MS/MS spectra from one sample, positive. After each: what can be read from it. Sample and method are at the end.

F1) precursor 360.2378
97.065 70 C6H9O+
99.045 33 C5H7O2+
111.081 20 C7H11O+
123.081 65
125.060 28 C7H9O2+
141.091 32 C8H13O2+
165.091 100 C10H13O2+
211.097 25
289.143 29
325.164 27
Annotation: Ion C18H34NO6+, likely [M+NH4]+ of C18H30O6; structure open. RT = 7.1 min

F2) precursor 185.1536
81.070 20 C6H9+
84.960 69
85.065 20 C5H9O+
102.971 16
107.086 24 C8H11+ loss of C3H10O2
109.101 18 C8H13+ loss of C3H8O2
121.101 33
123.117 100 C9H15+ loss of C2H6O2
149.132 16 C11H17+ loss of 2 H2O
167.143 15 C11H19O+ loss of H2O
Annotation: Ion C11H21O2+, likely [M+H]+ of C11H20O2; structure open. RT = 7.2 min.
Structure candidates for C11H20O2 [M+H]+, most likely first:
  delta-Undecalactone, CCCCCCC1CCCC(=O)O1: 6%
  1-(2-hydroxy-2,6,6-trimethylcyclohexyl)ethanone, CC(=O)C1C(C)(C)CCCC1(C)O: 5%
  something else: 89%

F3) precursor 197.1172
95.086 66 C7H11+
97.065 9 C6H9O+
109.102 26 C8H13+ loss of C3H4O3
121.101 10
123.081 53
137.096 100
139.075 20
151.112 17 C10H15O+ loss of CH2O2
179.107 14 C11H15O2+ loss of H2O
197.117 13 precursor
Annotation: Composition C11H17O3+; not identified further. RT = 7.2 min

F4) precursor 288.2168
109.102 32 C8H13+
119.086 30 C9H11+
123.117 29 C9H15+
135.081 36 C9H11O+
147.117 40 C11H15+
149.133 100 C11H17+
151.112 70 C10H15O+
189.164 38 C14H21+ loss of CH9NO4
193.122 85 C12H17O2+ loss of C3H13NO2
211.133 47 C12H19O3+ loss of C3H11NO
Annotation: Ion C15H30NO4+, likely [M+NH4]+ of C15H26O4; structure open. RT = 7.2 min

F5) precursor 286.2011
113.060 21 C6H9O2+
121.101 37
123.081 100
149.096 33 C10H13O+
163.112 21
191.107 39 C12H15O2+ loss of C3H13NO2
209.117 18 C12H17O3+ loss of C3H11NO
251.128 14
251.164 16 C15H23O3+ loss of H2O + NH3
269.139 23
Annotation: Ion C15H28NO4+, likely [M+NH4]+ of C15H24O4; structure open. RT = 7.2 min

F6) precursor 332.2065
97.065 100 C6H9O+
99.045 43 C5H7O2+
109.065 48 C7H9O+
109.101 58 C8H13+
111.081 70 C7H11O+
113.060 61 C6H9O2+
115.075 43 C6H11O2+
123.080 54
169.086 60 C9H13O3+
195.102 45
Annotation: Composition C16H30NO6+; not identified further. RT = 7.3 min

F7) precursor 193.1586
83.086 28 C6H11+
109.102 42 C8H13+ loss of C5H8O
119.086 28 C9H11+ loss of C4H10O
133.101 39 C10H13+ loss of C3H8O
135.081 30 C9H11O+ loss of C4H10
137.096 54
151.112 50 C10H15O+ loss of C3H6
165.018 34
175.148 37 C13H19+ loss of H2O
193.159 100 precursor
Annotation: Composition C13H21O+; not identified further. RT = 7.3 min.
Structure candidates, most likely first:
  Ionone, CC(=O)C=CC1C(C)=CCCC1(C)C as [M+H]+: 15%
  2-(3-hydroxy-3-methylbutyl)-4,4-dimethylcyclohex-2-en-1-one, CC(C)(O)CCC1=CC(C)(C)CCC1=O as [M+H-H2O]+: 4%
  2-butyl-4,4-dimethyl-6-methylidenecyclohex-2-en-1-one, C=C1CC(C)(C)C=C(CCCC)C1=O as [M+H]+: 3%
  something else: 78%

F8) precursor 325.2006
97.065 13 C6H9O+
109.065 34 C7H9O+
121.101 42
123.081 100
139.112 18 C9H15O+
163.112 24 C11H15O+
169.086 35 C9H13O3+
185.132 12
267.159 30 C15H23O4+ loss of C3H6O
325.198 19 precursor
Annotation: Composition C18H29O5+; not identified further. RT = 7.3 min

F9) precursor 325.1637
97.065 17 C6H9O+
109.065 39 C7H9O+
121.101 53
123.081 100
139.112 14 C9H15O+
163.112 30 C11H15O+
169.086 47 C9H13O3+
185.132 14 C14H17+
267.159 37 C15H23O4+ loss of C2H2O2
325.163 31 precursor
Annotation: Composition C17H25O6+; not identified further. RT = 7.3 min

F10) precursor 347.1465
80.948 9
95.086 4 C7H11+
97.065 6 C6H9O+
109.101 4 C8H13+
123.080 4
217.011 5 C9H6NaO5+
217.047 6 C10H10NaO4+
232.071 6 C11H13NaO4+•
273.073 9 C13H14NaO5+ loss of C4H10O
347.146 100 precursor
Annotation: Ion C17H24NaO6+, likely [M+Na]+ of C17H24O6; structure open. RT = 7.3 min

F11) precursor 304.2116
95.086 61 C7H11+
109.065 38 C7H9O+
113.060 100 C6H9O2+
121.101 49
123.081 47
123.117 51 C9H15+
151.112 41 C10H15O+
167.107 58 C10H15O2+
223.169 84 C14H23O2+ loss of CH7NO3
269.175 45 C15H25O4+ loss of H2O + NH3
Annotation: Ion C15H30NO5+, likely [M+NH4]+ of C15H26O5; structure open. RT = 7.4 min

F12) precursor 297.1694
97.065 34 C6H9O+
123.081 70
177.091 30 C11H13O2+
179.106 29 C11H15O2+
195.101 39 C11H15O3+
232.928 99
250.939 52
261.149 51 C16H21O3+ loss of 2 H2O
279.159 100 C16H23O4+ loss of H2O
297.168 32 precursor
Annotation: Composition C16H25O5+; not identified further. RT = 7.4 min

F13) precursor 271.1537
97.065 100 C6H9O+
107.086 73 C8H11+
111.081 92 C7H11O+
113.060 87 C6H9O2+
123.081 100
137.096 75
147.117 76 C11H15+
175.112 92 C12H15O+ loss of C2H8O4
193.122 90 C12H17O2+ loss of C2H6O3
211.133 96 C12H19O3+ loss of C2H4O2
Annotation: Composition C14H23O5+; not identified further. RT = 7.4 min

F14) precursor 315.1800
123.081 24
149.096 26 C10H13O+
151.112 25 C10H15O+
191.143 44 C13H19O+
205.159 32 C14H21O+
223.096 25
223.169 24
251.164 41 C15H23O3+ loss of CH2O2 + H2O
279.159 100 C16H23O4+ loss of 2 H2O
297.170 34 C16H25O5+ loss of H2O
Annotation: Ion C16H27O6+, likely [M+H]+ of C16H26O6; structure open. RT = 7.4 min

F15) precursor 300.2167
111.044 17 C6H7O2+
113.060 22 C6H9O2+
121.101 13
123.081 100
167.107 37 C10H15O2+
177.127 14
223.133 34 C13H19O3+ loss of C3H11NO
225.112 13
265.143 28
283.153 17
Annotation: Ion C16H30NO4+, likely [M+NH4]+ of C16H26O4; structure open. RT = 7.5 min

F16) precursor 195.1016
93.070 34 C7H9+
107.086 50 C8H11+ loss of C3H4O3
111.081 70 C7H11O+ loss of C4H4O2
121.101 49
135.081 39 C9H11O+ loss of C2H4O2
135.117 37
137.096 72
152.083 42 C9H12O2+•
153.091 100 C9H13O2+ loss of C2H2O
195.102 67 precursor
Annotation: Composition C11H15O3+; not identified further. RT = 7.5 min

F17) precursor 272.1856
95.086 16 C7H11+
97.065 45 C6H9O+
99.045 100 C5H7O2+
101.060 12 C5H9O2+
123.081 12
137.096 17
139.039 24 C7H7O3+
157.086 24 C8H13O3+
219.138 13 C14H19O2+ loss of 2 H2O + NH3
237.148 12 C14H21O3+ loss of H2O + NH3
Annotation: Composition C14H26NO4+; not identified further. RT = 7.5 min

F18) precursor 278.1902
91.055 33 C7H7+
105.070 23 C8H9+
117.070 25 C9H9+
155.085 7 C12H11+
191.086 12 C15H11+ loss of C5H13N
205.101 6 C16H13+ loss of C4H11N
218.109 6
219.174 30
233.133 38 C18H17+ loss of C2H7N
278.190 100 precursor
Annotation: Composition C20H24N+; not identified further. Likely class: Dibenzocycloheptenes. RT = 7.5 min

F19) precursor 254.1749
123.081 6
125.023 17 C6H5O3+
125.096 6 C8H13O+
153.091 13 C9H13O2+
167.143 21 C11H19O+ loss of C3H5NO2
181.086 100 C10H13O3+ loss of C4H11N
198.113 90 C10H16NO3+ loss of C4H8
209.153 13 C13H21O2+ loss of CH3NO
237.148 31 C14H21O3+ loss of NH3
254.174 36 precursor
Annotation: Composition C14H24NO3+; not identified further. RT = 7.5 min

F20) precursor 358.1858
97.065 55 C6H9O+
109.065 56 C7H9O+
111.044 39 C6H7O2+
123.081 59
193.086 47 C11H13O3+
219.138 61 C14H19O2+
221.117 66 C13H17O3+
263.128 100 C15H19O4+ loss of C2H9NO3
305.139 75 C17H21O5+ loss of 2 H2O + NH3
323.149 53 C17H23O6+ loss of H2O + NH3
Annotation: Ion C17H28NO7+, likely [M+NH4]+ of C17H24O7; structure open. RT = 7.5 min

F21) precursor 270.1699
101.060 9 C5H9O2+
111.081 33 C7H11O+
123.081 13
135.081 8 C9H11O+
153.091 34 C9H13O2+
175.112 12 C12H15O+ loss of C2H9NO3
193.122 31 C12H17O2+ loss of C2H7NO2
195.102 100 C11H15O3+ loss of C3H9NO
235.133 14 C14H19O3+ loss of H2O + NH3
253.143 14 C14H21O4+ loss of NH3
Annotation: Composition C14H24NO4+; not identified further. RT = 7.5 min

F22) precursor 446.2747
97.065 41 C6H9O+
111.081 44 C7H11O+
113.060 36 C6H9O2+
123.081 83
135.081 32 C9H11O+
153.091 39 C9H13O2+
155.070 46 C8H11O3+
183.101 25 C10H15O3+
195.101 44 C11H15O3+
213.112 100 C11H17O4+
Annotation: Ion C22H40NO8+, likely [M+NH4]+ of C22H36O8; structure open. RT = 7.6 min

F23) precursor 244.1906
81.070 8 C6H9+
83.086 8 C6H11+
95.086 9 C7H11+
107.086 9 C8H11+
121.101 9
163.148 16 C12H19+ loss of CH7NO3
180.175 29 C12H22N+ loss of CH2O2 + H2O
208.170 10 C13H22NO+ loss of 2 H2O
209.154 19 C13H21O2+ loss of H2O + NH3
226.180 100 C13H24NO2+ loss of H2O
Annotation: Composition C13H26NO3+; not identified further. Likely class: Fatty Acyls. RT = 7.6 min

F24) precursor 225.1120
95.086 33 C7H11+
107.086 40 C8H11+
109.102 37 C8H13+
119.086 40 C9H11+
121.101 41
149.133 100
161.132 29
207.102 26 C12H15O3+ loss of H2O
207.138 38
225.112 81 precursor
Annotation: Composition C12H17O4+; not identified further. RT = 7.7 min

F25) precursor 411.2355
95.086 2 C7H11+
123.081 2
197.079 12 C8H14NaO4+
225.080 3
255.120 10 C11H20NaO5+
269.070 13
287.081 9
353.193 24 C17H30NaO6+ loss of C3H6O
393.226 9 C20H34NaO6+ loss of H2O
411.236 100 precursor
Annotation: Ion C20H36NaO7+, likely [M+Na]+ of C20H36O7; structure open. RT = 7.7 min

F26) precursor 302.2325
97.065 100 C6H9O+
99.045 88 C5H7O2+
113.060 88 C6H9O2+
123.081 73
125.096 54 C8H13O+
127.075 65 C7H11O2+
151.112 69 C10H15O+
167.107 68
207.138 55 C13H19O2+ loss of C3H13NO2
225.148 70 C13H21O3+ loss of C3H11NO
Annotation: Ion C16H32NO4+, likely [M+NH4]+ of C16H28O4; structure open. RT = 7.7 min

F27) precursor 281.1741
109.102 21 C8H13+
121.101 29
123.081 72
133.101 30 C10H13+
177.127 37 C12H17O+
179.106 24 C11H15O2+
205.122 22 C13H17O2+ loss of C3H8O2
235.169 35 C15H23O2+ loss of CH2O2
263.164 62 C16H23O3+ loss of H2O
281.173 100 precursor
Annotation: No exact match. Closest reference: artemisinin, CC1CCC2C(C)C(=O)OC3OC4(C)CCC1C32OO4 ([M+H-H2O]+ 265.1434), shifted by +16.0313 (+CH4). (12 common, 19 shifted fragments) That gives C16H25O4+. The link is tentative. RT = 7.8 min

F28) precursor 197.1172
81.070 22 C6H9+
95.086 97 C7H11+
97.065 27 C6H9O+
109.101 78 C8H13+ loss of C3H4O3
121.101 42
123.081 68
137.096 100
139.075 66
179.107 31 C11H15O2+ loss of H2O
197.116 25 precursor
Annotation: Composition C11H17O3+; not identified further. RT = 7.8 min

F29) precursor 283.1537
95.086 48 C7H11+
107.086 50 C8H11+
109.065 48 C7H9O+
109.102 48 C8H13+
121.101 40
123.081 100
125.096 56 C8H13O+
207.102 72 C12H15O3+ loss of C3H8O2
223.133 45 C13H19O3+ loss of C2H4O2
283.154 52 precursor
Annotation: Ion C15H23O5+, likely [M+H]+ of C15H22O5; structure open. RT = 7.9 min.
Structure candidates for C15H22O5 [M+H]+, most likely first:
  artemisinin, CC1CCC2C(C)C(=O)OC3OC4(C)CCC1C32OO4: 9%
  CC1COC2OC3(C)CCC4C(C)C(=O)CC1C24OO3: 6%
  CC1CCC2C(C)C(=O)OC3OC4(C)OC4CC1C32O: 5%
  CC1CCC2CC(=O)OC3(C)OC4(C)CCC1C23OO4: 4%
  something else: 76%

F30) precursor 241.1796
95.086 54 C7H11+
99.081 54 C6H11O+
107.086 58 C8H11+
109.101 88 C8H13+
121.101 68
123.081 35
123.117 100 C9H15+
135.117 37 C10H15+
149.132 33 C11H17+ loss of C3H8O3
163.148 47 C12H19+ loss of C2H6O3
Annotation: Ion C14H25O3+, likely [M+H]+ of C14H24O3; structure open. RT = 7.9 min

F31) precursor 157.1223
85.102 13 C6H13+ loss of C3H4O2
93.070 15 C7H9+ loss of C2H8O2
95.086 14 C7H11+ loss of C2H6O2
97.065 32 C6H9O+ loss of C3H8O
99.044 14 C5H7O2+ loss of C4H10
111.081 21 C7H11O+ loss of C2H6O
121.102 12
125.060 16
129.091 10 C7H13O2+ loss of C2H4
157.122 100 precursor
Annotation: Composition C9H17O2+; not identified further. RT = 7.9 min

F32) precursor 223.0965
107.086 36 C8H11+
109.102 32 C8H13+
119.086 26 C9H11+
121.101 33
123.081 39
135.081 76 C9H11O+ loss of C3H4O3
147.117 33
149.096 22 C10H13O+ loss of C2H2O3
165.128 28
223.097 100 precursor
Annotation: Composition C12H15O4+; not identified further. RT = 8.0 min

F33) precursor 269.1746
95.086 47 C7H11+
107.086 62 C8H11+
109.102 100 C8H13+
115.076 52 C6H11O2+
121.102 83
123.081 94
191.143 48 C13H19O+ loss of C2H6O3
193.122 59 C12H17O2+ loss of C3H8O2
233.154 53 C15H21O2+ loss of 2 H2O
251.164 55 C15H23O3+ loss of H2O
Annotation: Composition C15H25O4+; not identified further. RT = 8.0 min

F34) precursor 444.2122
97.065 5 C6H9O+
99.045 3
123.081 6
135.080 8 C9H11O+
139.076 5
147.081 5 C10H11O+
161.096 8 C11H13O+
173.096 20 C12H13O+
234.112 100 C13H16NO3+
427.187 32 C23H27N2O6+ loss of NH3
Annotation: Composition C23H30N3O6+; not identified further. RT = 8.0 min

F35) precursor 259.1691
99.081 5 C6H11O+
121.101 6
123.081 6
123.117 11 C9H15+
124.120 10
188.084 10 C12H12O2+•
200.991 5
203.107 42 C13H15O2+ loss of C4H8
241.199 22
259.169 100 precursor
Annotation: Composition C17H23O2+; not identified further. RT = 8.0 min

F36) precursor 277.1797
107.086 26 C8H11+
123.042 93
123.081 100
125.096 26 C8H13O+
159.117 38 C12H15+
165.053 34
179.107 22 C11H15O2+ loss of C6H10O
201.127 27
219.138 35 C14H19O2+ loss of C3H6O
277.178 68 precursor
Annotation: Composition C17H25O3+; not identified further. RT = 8.1 min

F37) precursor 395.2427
123.081 4
175.112 2
188.083 2
203.107 16 C13H15O2+
259.169 100 C17H23O2+
335.184 4
395.248 10 precursor
Annotation: Formula only (level 4): ion C22H35O6+; adduct uncertain. RT = 8.1 min

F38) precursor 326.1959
111.081 25 C7H11O+
147.080 21 C10H11O+
149.096 17 C10H13O+
165.091 100 C10H13O2+
191.107 17 C12H15O2+
207.102 38 C12H15O3+
263.164 18 C16H23O3+ loss of CH5NO2
281.174 31 C16H25O4+ loss of CH3NO
291.159 34 C17H23O4+ loss of H2O + NH3
309.170 22 C17H25O5+ loss of NH3
Annotation: Composition C17H28NO5+; not identified further. RT = 8.1 min

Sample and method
Acquired on: Q Exactive
Study design: Seawater dissolved organic matter from a California red tide event was profiled by LC-MS/MS in positive mode. Samples were acquired with standard data-dependent acquisition and with IODA-guided acquisition, across several sample types and sites with triplicate injections.
Run details: run type: blank; method: IODA acquisition, positive mode
Study: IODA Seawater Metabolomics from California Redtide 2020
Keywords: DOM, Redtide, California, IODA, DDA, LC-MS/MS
